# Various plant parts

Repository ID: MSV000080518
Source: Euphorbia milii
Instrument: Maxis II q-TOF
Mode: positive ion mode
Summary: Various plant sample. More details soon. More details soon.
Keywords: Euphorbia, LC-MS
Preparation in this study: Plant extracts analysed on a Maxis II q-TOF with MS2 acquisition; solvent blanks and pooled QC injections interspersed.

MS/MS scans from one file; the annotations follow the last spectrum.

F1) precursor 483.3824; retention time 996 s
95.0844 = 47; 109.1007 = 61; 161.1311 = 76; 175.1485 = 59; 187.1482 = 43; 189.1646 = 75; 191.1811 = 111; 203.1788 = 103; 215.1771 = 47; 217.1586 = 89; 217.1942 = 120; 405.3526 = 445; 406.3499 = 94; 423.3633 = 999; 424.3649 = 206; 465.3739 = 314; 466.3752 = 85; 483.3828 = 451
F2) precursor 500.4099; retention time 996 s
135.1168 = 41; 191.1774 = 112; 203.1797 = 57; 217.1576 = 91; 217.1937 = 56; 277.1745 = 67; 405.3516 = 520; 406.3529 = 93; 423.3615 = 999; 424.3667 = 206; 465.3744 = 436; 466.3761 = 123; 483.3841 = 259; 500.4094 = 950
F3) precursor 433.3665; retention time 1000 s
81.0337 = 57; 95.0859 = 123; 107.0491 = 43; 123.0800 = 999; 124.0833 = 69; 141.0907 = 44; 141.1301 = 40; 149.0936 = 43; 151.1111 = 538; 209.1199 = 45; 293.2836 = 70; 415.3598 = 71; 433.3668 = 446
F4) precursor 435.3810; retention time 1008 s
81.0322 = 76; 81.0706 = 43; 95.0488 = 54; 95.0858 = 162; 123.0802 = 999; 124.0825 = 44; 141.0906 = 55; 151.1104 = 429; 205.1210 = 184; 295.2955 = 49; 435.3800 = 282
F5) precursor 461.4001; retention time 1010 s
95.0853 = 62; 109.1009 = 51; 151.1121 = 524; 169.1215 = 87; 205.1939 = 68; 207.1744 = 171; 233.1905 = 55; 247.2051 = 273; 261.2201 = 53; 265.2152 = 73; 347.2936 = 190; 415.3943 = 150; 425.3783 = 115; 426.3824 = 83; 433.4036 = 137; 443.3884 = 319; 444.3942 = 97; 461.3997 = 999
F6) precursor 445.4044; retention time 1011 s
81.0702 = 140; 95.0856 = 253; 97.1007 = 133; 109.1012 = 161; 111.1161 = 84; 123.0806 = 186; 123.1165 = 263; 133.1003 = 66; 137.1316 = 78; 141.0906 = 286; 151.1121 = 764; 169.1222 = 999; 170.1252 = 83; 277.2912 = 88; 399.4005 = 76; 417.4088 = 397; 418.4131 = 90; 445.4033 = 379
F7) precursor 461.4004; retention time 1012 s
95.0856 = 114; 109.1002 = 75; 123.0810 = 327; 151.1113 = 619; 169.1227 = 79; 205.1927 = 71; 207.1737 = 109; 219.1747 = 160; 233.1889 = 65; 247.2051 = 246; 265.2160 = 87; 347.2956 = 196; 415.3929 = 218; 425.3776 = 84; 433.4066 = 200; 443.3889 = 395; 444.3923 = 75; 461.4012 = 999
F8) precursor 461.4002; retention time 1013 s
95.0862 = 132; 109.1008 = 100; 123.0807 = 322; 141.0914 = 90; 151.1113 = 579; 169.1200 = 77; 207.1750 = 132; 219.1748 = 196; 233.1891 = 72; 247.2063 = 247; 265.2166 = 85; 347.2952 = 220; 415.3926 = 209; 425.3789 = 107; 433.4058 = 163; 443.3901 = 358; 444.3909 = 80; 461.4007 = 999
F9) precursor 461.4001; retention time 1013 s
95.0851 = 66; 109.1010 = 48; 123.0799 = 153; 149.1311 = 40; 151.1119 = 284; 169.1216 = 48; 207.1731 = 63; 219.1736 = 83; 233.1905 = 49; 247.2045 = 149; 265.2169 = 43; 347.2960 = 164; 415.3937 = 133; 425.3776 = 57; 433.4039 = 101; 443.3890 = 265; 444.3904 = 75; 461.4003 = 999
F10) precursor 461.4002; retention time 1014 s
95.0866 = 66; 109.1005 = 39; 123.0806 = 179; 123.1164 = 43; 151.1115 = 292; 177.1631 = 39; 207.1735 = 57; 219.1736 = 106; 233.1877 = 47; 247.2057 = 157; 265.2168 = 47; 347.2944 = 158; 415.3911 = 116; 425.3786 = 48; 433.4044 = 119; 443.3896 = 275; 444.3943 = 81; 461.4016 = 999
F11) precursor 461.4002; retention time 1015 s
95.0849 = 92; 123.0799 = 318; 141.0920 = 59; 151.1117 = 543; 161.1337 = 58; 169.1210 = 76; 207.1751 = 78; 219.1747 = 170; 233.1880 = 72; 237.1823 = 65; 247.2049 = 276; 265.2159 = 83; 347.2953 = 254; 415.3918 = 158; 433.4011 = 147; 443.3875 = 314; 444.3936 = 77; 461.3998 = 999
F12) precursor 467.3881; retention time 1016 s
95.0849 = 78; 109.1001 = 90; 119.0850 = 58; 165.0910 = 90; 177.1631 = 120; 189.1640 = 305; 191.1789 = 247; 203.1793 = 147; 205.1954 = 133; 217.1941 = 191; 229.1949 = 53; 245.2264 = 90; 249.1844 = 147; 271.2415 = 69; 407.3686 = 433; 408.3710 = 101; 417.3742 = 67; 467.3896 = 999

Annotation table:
F1 (483.3824): Ion formula C32H51O3+; adduct and structure open. Class: Prenol lipids.
Fragment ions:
- m/z 95.0844 C7H11+
- m/z 109.1007 C8H13+
- m/z 175.1485 C13H19+
- m/z 187.1482 C14H19+
- m/z 189.1646 C14H21+
- m/z 191.1811 C14H23+
- m/z 203.1788 C15H23+
- m/z 215.1771 C16H23+
- m/z 217.1586 C15H21O+
- m/z 217.1942 C16H25+
- m/z 405.3526 C30H45+
- m/z 423.3633 C30H47O+
- m/z 465.3739 C32H49O2+
- m/z 483.3828 C32H51O3+ precursor
F2 (500.4099): C32H54NO3+; most likely C32H50O3 as [M+NH4]+. No structure assigned. Confidence 0.97.
Fragment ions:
- m/z 135.1168 C10H15+
- m/z 191.1774 C14H23+
- m/z 203.1797 C15H23+
- m/z 217.1576 C15H21O+
- m/z 217.1937 C16H25+
- m/z 405.3516 C30H45+
- m/z 423.3615 C30H47O+
- m/z 465.3744 C32H49O2+
- m/z 483.3841 C32H51O3+
- m/z 500.4094 C32H54NO3+ precursor
F3 (433.3665): Precursor ion composition C28H49O3+; no structure assigned.
Fragment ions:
- m/z 81.0337 C5H5O+
- m/z 95.0859 C7H11+
- m/z 107.0491 C7H7O+
- m/z 123.0800 C8H11O+
- m/z 141.0907 C8H13O2+
- m/z 151.1111 C10H15O+
- m/z 293.2836 C20H37O+
- m/z 415.3598 C28H47O2+
- m/z 433.3668 C28H49O3+ precursor
F4 (435.3810): Ion formula C28H51O3+; adduct and structure open. Confidence 0.94.
Fragment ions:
- m/z 81.0322 C5H5O+
- m/z 81.0706 C6H9+
- m/z 95.0488 C6H7O+
- m/z 95.0858 C7H11+
- m/z 123.0802 C8H11O+
- m/z 141.0906 C8H13O2+
- m/z 151.1104 C10H15O+
- m/z 205.1210 C13H17O2+
- m/z 295.2955 C20H39O+
- m/z 435.3800 C28H51O3+ precursor
F5 (461.4001): Best ion formula, uncertain: C30H53O3+.
Fragment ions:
- m/z 95.0853 C7H11+
- m/z 109.1009 C8H13+
- m/z 151.1121 C10H15O+
- m/z 169.1215 C10H17O2+
- m/z 205.1939 C15H25+
- m/z 207.1744 C14H23O+
- m/z 233.1905 C16H25O+
- m/z 247.2051 C17H27O+
- m/z 261.2201 C18H29O+
- m/z 265.2152 C17H29O2+
- m/z 347.2936 C23H39O2+
- m/z 415.3943 C29H51O+
- m/z 425.3783 C30H49O+
- m/z 433.4036 C29H53O2+
- m/z 443.3884 C30H51O2+
- m/z 461.3997 C30H53O3+ precursor
F6 (445.4044): Best ion formula, uncertain: C30H53O2+.
Fragment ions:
- m/z 81.0702 C6H9+
- m/z 95.0856 C7H11+
- m/z 97.1007 C7H13+
- m/z 109.1012 C8H13+
- m/z 111.1161 C8H15+
- m/z 123.0806 C8H11O+
- m/z 123.1165 C9H15+
- m/z 137.1316 C10H17+
- m/z 141.0906 C8H13O2+
- m/z 151.1121 C10H15O+
- m/z 169.1222 C10H17O2+
- m/z 277.2912 C20H37+
- m/z 399.4005 C29H51+
- m/z 417.4088 C29H53O+
- m/z 445.4033 C30H53O2+ precursor
F7 (461.4004): Best ion formula, uncertain: C30H53O3+.
Fragment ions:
- m/z 95.0856 C7H11+
- m/z 109.1002 C8H13+
- m/z 123.0810 C8H11O+
- m/z 151.1113 C10H15O+
- m/z 169.1227 C10H17O2+
- m/z 205.1927 C15H25+
- m/z 207.1737 C14H23O+
- m/z 219.1747 C15H23O+
- m/z 233.1889 C16H25O+
- m/z 247.2051 C17H27O+
- m/z 265.2160 C17H29O2+
- m/z 347.2956 C23H39O2+
- m/z 415.3929 C29H51O+
- m/z 425.3776 C30H49O+
- m/z 433.4066 C29H53O2+
- m/z 443.3889 C30H51O2+
- m/z 461.4012 C30H53O3+ precursor
F8 (461.4002): Best ion formula, uncertain: C30H53O3+. Confidence 0.82.
Fragment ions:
- m/z 95.0862 C7H11+
- m/z 109.1008 C8H13+
- m/z 123.0807 C8H11O+
- m/z 141.0914 C8H13O2+
- m/z 151.1113 C10H15O+
- m/z 169.1200 C10H17O2+
- m/z 207.1750 C14H23O+
- m/z 219.1748 C15H23O+
- m/z 233.1891 C16H25O+
- m/z 247.2063 C17H27O+
- m/z 265.2166 C17H29O2+
- m/z 347.2952 C23H39O2+
- m/z 415.3926 C29H51O+
- m/z 425.3789 C30H49O+
- m/z 433.4058 C29H53O2+
- m/z 443.3901 C30H51O2+
- m/z 461.4007 C30H53O3+ precursor
F9 (461.4001): Best ion formula, uncertain: C30H53O3+.
Fragment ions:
- m/z 95.0851 C7H11+
- m/z 109.1010 C8H13+
- m/z 123.0799 C8H11O+
- m/z 151.1119 C10H15O+
- m/z 169.1216 C10H17O2+
- m/z 207.1731 C14H23O+
- m/z 219.1736 C15H23O+
- m/z 233.1905 C16H25O+
- m/z 247.2045 C17H27O+
- m/z 265.2169 C17H29O2+
- m/z 347.2960 C23H39O2+
- m/z 415.3937 C29H51O+
- m/z 425.3776 C30H49O+
- m/z 433.4039 C29H53O2+
- m/z 443.3890 C30H51O2+
- m/z 461.4003 C30H53O3+ precursor
F10 (461.4002): Best ion formula, uncertain: C30H53O3+.
Fragment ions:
- m/z 95.0866 C7H11+
- m/z 109.1005 C8H13+
- m/z 123.0806 C8H11O+
- m/z 123.1164 C9H15+
- m/z 151.1115 C10H15O+
- m/z 177.1631 C13H21+
- m/z 207.1735 C14H23O+
- m/z 219.1736 C15H23O+
- m/z 233.1877 C16H25O+
- m/z 247.2057 C17H27O+
- m/z 265.2168 C17H29O2+
- m/z 347.2944 C23H39O2+
- m/z 415.3911 C29H51O+
- m/z 425.3786 C30H49O+
- m/z 433.4044 C29H53O2+
- m/z 443.3896 C30H51O2+
- m/z 461.4016 C30H53O3+ precursor
F11 (461.4002): Best ion formula, uncertain: C30H53O3+. Confidence 0.82.
Fragment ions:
- m/z 95.0849 C7H11+
- m/z 123.0799 C8H11O+
- m/z 141.0920 C8H13O2+
- m/z 151.1117 C10H15O+
- m/z 169.1210 C10H17O2+
- m/z 207.1751 C14H23O+
- m/z 219.1747 C15H23O+
- m/z 233.1880 C16H25O+
- m/z 237.1823 C15H25O2+
- m/z 247.2049 C17H27O+
- m/z 265.2159 C17H29O2+
- m/z 347.2953 C23H39O2+
- m/z 415.3918 C29H51O+
- m/z 433.4011 C29H53O2+
- m/z 443.3875 C30H51O2+
- m/z 461.3998 C30H53O3+ precursor
F12 (467.3881): Ion formula C32H51O2+; adduct and structure open.
Fragment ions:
- m/z 95.0849 C7H11+
- m/z 109.1001 C8H13+
- m/z 119.0850 C9H11+
- m/z 165.0910 C10H13O2+
- m/z 177.1631 C13H21+
- m/z 189.1640 C14H21+
- m/z 191.1789 C14H23+
- m/z 203.1793 C15H23+
- m/z 205.1954 C15H25+
- m/z 217.1941 C16H25+
- m/z 229.1949 C17H25+
- m/z 245.2264 C18H29+
- m/z 249.1844 C16H25O2+
- m/z 271.2415 C20H31+
- m/z 407.3686 C30H47+
- m/z 417.3742 C28H49O2+
- m/z 467.3896 C32H51O2+ precursor
